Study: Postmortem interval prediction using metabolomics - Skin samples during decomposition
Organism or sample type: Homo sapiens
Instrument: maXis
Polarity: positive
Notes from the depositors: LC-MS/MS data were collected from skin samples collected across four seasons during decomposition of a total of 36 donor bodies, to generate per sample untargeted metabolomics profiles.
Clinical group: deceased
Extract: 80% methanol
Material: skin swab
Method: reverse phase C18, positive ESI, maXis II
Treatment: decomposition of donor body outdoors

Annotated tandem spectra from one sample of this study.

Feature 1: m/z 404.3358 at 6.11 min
105.0332 (9, C7H5O+), 163.0753 (100, C10H11O2+), 164.0798 (16), 254.2459 (30, C16H32NO+), 255.2543 (5)
Annotation: C22H46NO5+; most likely C22H45NO5 as [M+H]+. No structure assigned. Class: Carboxylic acids and derivatives. (p = 0.96).
Chance of each structure for C22H45NO5 [M+H]+: CCCCCCCCCCCCCC(=O)NCCOCCOCCOCCO (in silico) 16%; something else 84%

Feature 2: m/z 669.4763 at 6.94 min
133.0875 (8, C6H13O3+), 255.2323 (100, C16H31O2+), 256.2342 (20), 603.4122 (8, C32H59O10+), 635.3510 (5), 667.3951 (5), 669.4720 (15, precursor)
Annotation: C34H69O12+; most likely C34H68O12 as [M+H]+. No structure assigned. Class: Fatty Acyls. (p = 0.94).
Chance of each structure for C34H68O12 [M+H]+: CCCCCCCCCCCCCC(=O)OCCOCCOCCOCCOCCOCCOCCOCCOCCOCCO 46%; something else 54%

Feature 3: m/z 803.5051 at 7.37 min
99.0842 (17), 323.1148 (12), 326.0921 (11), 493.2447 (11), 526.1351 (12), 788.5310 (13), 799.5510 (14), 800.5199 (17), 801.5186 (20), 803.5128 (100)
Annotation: Unknown.

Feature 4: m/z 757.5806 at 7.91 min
98.9850 (90, H4O4P+), 239.1414 (33), 283.2682 (4), 379.2953 (100, C20H44O4P+), 380.2999 (19), 757.5889 (12, precursor)
Annotation: Composition C40H87O8P2+; not identified further. Class: Organic phosphoric acids and derivatives. (p = 0.98)

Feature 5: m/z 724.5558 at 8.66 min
171.1370 (54, C10H19O2+), 172.1416 (10), 199.1691 (57, C12H23O2+), 200.1704 (11), 227.2020 (60, C14H27O2+), 228.2036 (12), 255.2295 (100, C16H31O2+), 256.2357 (22), 663.4916 (5), 724.5605 (55, precursor)
Annotation: C38H78NO11+; most likely C38H74O11 as [M+NH4]+. No structure assigned. Class: Glycerolipids. (p = 0.95).
Chance of each structure for C38H74O11 [M+NH4]+: CCCCCCCCCCCC(=O)OCCOCCOCCOCCOCCOCCOCCOCCOC(=O)CCCCCCCCC 48%; CCCCCCCCCCCCCC(=O)OCCOCCOCCOCCOCCOCCOCCOCCOC(=O)CCCCCCC (in silico) 6%; something else 46%

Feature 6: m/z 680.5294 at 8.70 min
171.1394 (62, C10H19O2+), 172.1458 (11), 199.1680 (79, C12H23O2+), 200.1724 (12), 227.1970 (75), 255.2308 (100, C16H31O2+), 256.2331 (17), 337.0968 (11), 365.1304 (17), 680.5308 (81, precursor)
Annotation: C36H74NO10+; most likely C36H70O10 as [M+NH4]+. No structure assigned. Class: Fatty Acyls. (p = 0.95).
Chance of each structure for C36H70O10 [M+NH4]+: CCCCCCCCCCCC(=O)OCCOCCOCCOCCOCCOCCOCCOC(=O)CCCCCCCCC 50%; CCCCCCCCCCCCCC(=O)OCCOCCOCCOCCOCCOCCOCCOC(=O)CCCCCCC (in silico) 6%; something else 44%
